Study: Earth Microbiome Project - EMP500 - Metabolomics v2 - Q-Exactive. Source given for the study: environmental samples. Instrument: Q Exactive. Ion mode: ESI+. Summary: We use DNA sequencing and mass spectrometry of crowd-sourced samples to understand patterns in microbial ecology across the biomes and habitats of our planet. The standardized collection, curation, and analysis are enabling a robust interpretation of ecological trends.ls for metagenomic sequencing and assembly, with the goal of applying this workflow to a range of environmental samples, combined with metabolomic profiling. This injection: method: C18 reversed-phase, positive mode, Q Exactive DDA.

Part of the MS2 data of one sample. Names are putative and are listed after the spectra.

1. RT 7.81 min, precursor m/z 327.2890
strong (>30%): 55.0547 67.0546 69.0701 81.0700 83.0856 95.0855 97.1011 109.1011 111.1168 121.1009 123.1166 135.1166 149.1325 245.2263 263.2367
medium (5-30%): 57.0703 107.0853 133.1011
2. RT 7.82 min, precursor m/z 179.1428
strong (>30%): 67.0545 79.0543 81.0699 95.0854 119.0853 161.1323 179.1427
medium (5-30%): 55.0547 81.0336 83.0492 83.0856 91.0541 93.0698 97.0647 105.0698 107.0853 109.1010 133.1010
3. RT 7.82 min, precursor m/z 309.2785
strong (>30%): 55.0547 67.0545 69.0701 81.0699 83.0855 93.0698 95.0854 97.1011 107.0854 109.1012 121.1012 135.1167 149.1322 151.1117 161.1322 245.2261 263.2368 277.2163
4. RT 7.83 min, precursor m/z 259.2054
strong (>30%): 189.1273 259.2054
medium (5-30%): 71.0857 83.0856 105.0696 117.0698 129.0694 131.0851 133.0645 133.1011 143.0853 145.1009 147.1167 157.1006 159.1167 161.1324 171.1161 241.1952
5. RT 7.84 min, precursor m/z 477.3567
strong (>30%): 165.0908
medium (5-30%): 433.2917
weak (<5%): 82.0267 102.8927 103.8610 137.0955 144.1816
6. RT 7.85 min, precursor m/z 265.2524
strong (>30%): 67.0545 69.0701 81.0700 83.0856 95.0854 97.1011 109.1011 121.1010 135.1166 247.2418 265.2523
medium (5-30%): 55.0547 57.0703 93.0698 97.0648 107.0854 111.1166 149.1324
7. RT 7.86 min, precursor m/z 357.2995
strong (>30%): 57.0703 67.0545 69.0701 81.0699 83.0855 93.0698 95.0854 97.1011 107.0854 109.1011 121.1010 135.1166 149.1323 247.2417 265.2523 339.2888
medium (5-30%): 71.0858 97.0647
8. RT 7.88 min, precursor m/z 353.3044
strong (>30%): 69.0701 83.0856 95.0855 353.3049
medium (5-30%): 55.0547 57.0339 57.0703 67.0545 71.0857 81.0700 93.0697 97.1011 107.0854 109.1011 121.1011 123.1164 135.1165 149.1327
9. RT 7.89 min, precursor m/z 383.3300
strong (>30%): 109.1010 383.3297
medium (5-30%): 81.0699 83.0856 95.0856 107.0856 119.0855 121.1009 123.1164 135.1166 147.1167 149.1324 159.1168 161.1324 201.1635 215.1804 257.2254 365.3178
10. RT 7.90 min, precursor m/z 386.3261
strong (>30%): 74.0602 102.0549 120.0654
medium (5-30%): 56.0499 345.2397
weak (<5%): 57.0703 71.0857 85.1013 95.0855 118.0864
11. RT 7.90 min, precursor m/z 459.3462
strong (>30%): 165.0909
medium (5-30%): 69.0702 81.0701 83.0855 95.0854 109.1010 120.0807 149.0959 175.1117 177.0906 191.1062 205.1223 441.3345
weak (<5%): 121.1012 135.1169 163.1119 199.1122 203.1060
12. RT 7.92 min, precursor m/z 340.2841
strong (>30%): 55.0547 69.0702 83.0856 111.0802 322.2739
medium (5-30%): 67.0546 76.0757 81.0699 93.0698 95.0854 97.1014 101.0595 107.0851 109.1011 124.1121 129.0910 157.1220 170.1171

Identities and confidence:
1 (327.2890): Composition C20H39O3+; not identified further.
Annotated peaks: 55.0547 = C4H7+; 57.0703 = C4H9+; 67.0546 = C5H7+; 69.0701 = C5H9+; 81.0700 = C6H9+; 83.0856 = C6H11+; 95.0855 = C7H11+; 97.1011 = C7H13+; 107.0853 = C8H11+; 109.1011 = C8H13+; 111.1168 = C8H15+; 121.1009 = C9H13+; 123.1166 = C9H15+; 133.1011 = C10H13+; 135.1166 = C10H15+; 149.1325 = C11H17+; 245.2263 = C18H29+ (C2H10O3 lost); 263.2367 = C18H31O+ (C2H8O2 lost)
2 (179.1428): Composition C12H19O+; not identified further.
Annotated peaks: 55.0547 = C4H7+; 67.0545 = C5H7+; 79.0543 = C6H7+; 81.0336 = C5H5O+ (C7H14 lost); 81.0699 = C6H9+ (C6H10O lost); 83.0492 = C5H7O+ (C7H12 lost); 83.0856 = C6H11+ (C6H8O lost); 91.0541 = C7H7+ (C5H12O lost); 93.0698 = C7H9+ (C5H10O lost); 95.0854 = C7H11+ (C5H8O lost); 97.0647 = C6H9O+ (C6H10 lost); 105.0698 = C8H9+ (C4H10O lost); 107.0853 = C8H11+ (C4H8O lost); 109.1010 = C8H13+ (C4H6O lost); 119.0853 = C9H11+ (C3H8O lost); 133.1010 = C10H13+ (C2H6O lost); 161.1323 = C12H17+ (H2O lost); 179.1427 = precursor
3 (309.2785): Composition C20H37O2+; not identified further. Likely class: Fatty Acyls.
Annotated peaks: 55.0547 = C4H7+; 67.0545 = C5H7+; 69.0701 = C5H9+; 81.0699 = C6H9+; 83.0855 = C6H11+; 93.0698 = C7H9+; 95.0854 = C7H11+; 97.1011 = C7H13+; 107.0854 = C8H11+; 109.1012 = C8H13+; 121.1012 = C9H13+; 135.1167 = C10H15+; 149.1322 = C11H17+; 151.1117 = C10H15O+; 161.1322 = C12H17+; 245.2261 = C18H29+ (C2H8O2 lost); 263.2368 = C18H31O+ (C2H6O lost)
4 (259.2054): Composition C18H27O+; not identified further. Likely class: Fatty Acyls.
Annotated peaks: 71.0857 = C5H11+; 83.0856 = C6H11+; 105.0696 = C8H9+; 117.0698 = C9H9+; 129.0694 = C10H9+; 131.0851 = C10H11+; 133.0645 = C9H9O+; 133.1011 = C10H13+; 143.0853 = C11H11+; 145.1009 = C11H13+; 147.1167 = C11H15+; 157.1006 = C12H13+; 159.1167 = C12H15+; 161.1324 = C12H17+ (C6H10O lost); 171.1161 = C13H15+ (C5H12O lost); 189.1273 = C13H17O+ (C5H10 lost); 241.1952 = C18H25+ (H2O lost); 259.2054 = precursor
5 (477.3567): Composition C29H49O5+; not identified further. Likely class: Prenol lipids.
Annotated peaks: 165.0908 = C10H13O2+
Candidates for C29H48O5 [M+H]+, with the chance of each: Cc1c(C)c2c(c(C)c1O)CCC(C)(CCCC(C)CCCC(C)CCCC(CO)C(=O)O)O2 (in silico): 4%; Cc1c(C)c2c(c(C)c1O)CCC(C)(CCCC(C)CCCC(CCCC(C)CO)C(=O)O)O2 (in silico): 4%; Cc1c(C)c2c(c(C)c1O)CCC(C)(CCCC(CO)CCCC(C)CCCC(C)C(=O)O)O2 (in silico): 3%; something else: 89%
6 (265.2524): Composition C18H33O+; not identified further. Likely class: Fatty Acyls.
Annotated peaks: 55.0547 = C4H7+; 57.0703 = C4H9+; 67.0545 = C5H7+; 69.0701 = C5H9+; 81.0700 = C6H9+; 83.0856 = C6H11+; 93.0698 = C7H9+; 95.0854 = C7H11+; 97.0648 = C6H9O+; 97.1011 = C7H13+; 107.0854 = C8H11+; 109.1011 = C8H13+; 111.1166 = C8H15+; 121.1010 = C9H13+; 135.1166 = C10H15+; 149.1324 = C11H17+; 247.2418 = C18H31+ (H2O lost); 265.2523 = precursor
7 (357.2995): Lipid MG 18:1 (C21H40O4, [M+H]+); chains and positions are not fixed.
Annotated peaks: 57.0703 = C4H9+; 67.0545 = C5H7+; 69.0701 = C5H9+; 71.0858 = C5H11+; 81.0699 = C6H9+; 83.0855 = C6H11+; 93.0698 = C7H9+; 95.0854 = C7H11+; 97.0647 = C6H9O+; 97.1011 = C7H13+; 107.0854 = C8H11+; 109.1011 = C8H13+; 121.1010 = C9H13+; 135.1166 = C10H15+; 149.1323 = C11H17+; 247.2417 = C18H31+; 265.2523 = C18H33O+ (C3H8O3 lost); 339.2888 = C21H39O3+ (H2O lost)
8 (353.3044): Composition C22H41O3+; not identified further. Likely class: Glycerolipids.
Annotated peaks: 55.0547 = C4H7+; 57.0339 = C3H5O+; 57.0703 = C4H9+; 67.0545 = C5H7+; 69.0701 = C5H9+; 71.0857 = C5H11+; 81.0700 = C6H9+; 83.0856 = C6H11+; 93.0697 = C7H9+; 95.0855 = C7H11+; 97.1011 = C7H13+; 107.0854 = C8H11+; 109.1011 = C8H13+; 121.1011 = C9H13+; 123.1164 = C9H15+; 135.1165 = C10H15+; 149.1327 = C11H17+; 353.3049 = precursor
9 (383.3300): Composition C27H43O+; not identified further. Likely class: Steroids and steroid derivatives.
Annotated peaks: 81.0699 = C6H9+; 83.0856 = C6H11+; 95.0856 = C7H11+; 107.0856 = C8H11+; 109.1010 = C8H13+; 119.0855 = C9H11+; 121.1009 = C9H13+; 123.1164 = C9H15+; 135.1166 = C10H15+; 147.1167 = C11H15+; 149.1324 = C11H17+; 159.1168 = C12H15+; 161.1324 = C12H17+; 201.1635 = C15H21+; 257.2254 = C19H29+; 383.3297 = precursor
10 (386.3261): Composition C22H44NO4+; not identified further. Likely class: Carboxylic acids and derivatives.
Annotated peaks: 56.0499 = C3H6N+; 74.0602 = C3H8NO+; 95.0855 = C7H11+; 102.0549 = C4H8NO2+; 120.0654 = C4H10NO3+
11 (459.3462): Composition C29H47O4+; not identified further. Likely class: Prenol lipids.
Annotated peaks: 69.0702 = C5H9+; 81.0701 = C6H9+; 83.0855 = C6H11+; 95.0854 = C7H11+; 109.1010 = C8H13+; 121.1012 = C9H13+; 135.1169 = C10H15+; 149.0959 = C10H13O+; 163.1119 = C11H15O+; 165.0909 = C10H13O2+; 175.1117 = C12H15O+; 177.0906 = C11H13O2+; 191.1062 = C12H15O2+; 199.1122 = C14H15O+; 203.1060 = C13H15O2+; 205.1223 = C13H17O2+
12 (340.2841): Composition C20H38NO3+; not identified further.
Annotated peaks: 55.0547 = C4H7+; 67.0546 = C5H7+; 69.0702 = C5H9+; 76.0757 = C3H10NO+; 81.0699 = C6H9+; 83.0856 = C6H11+; 93.0698 = C7H9+; 95.0854 = C7H11+; 97.1014 = C7H13+; 101.0595 = C5H9O2+; 107.0851 = C8H11+; 109.1011 = C8H13+; 111.0802 = C7H11O+; 124.1121 = C8H14N+; 129.0910 = C7H13O2+; 157.1220 = C9H17O2+; 170.1171 = C9H16NO2+; 322.2739 = C20H36NO2+ (H2O lost)
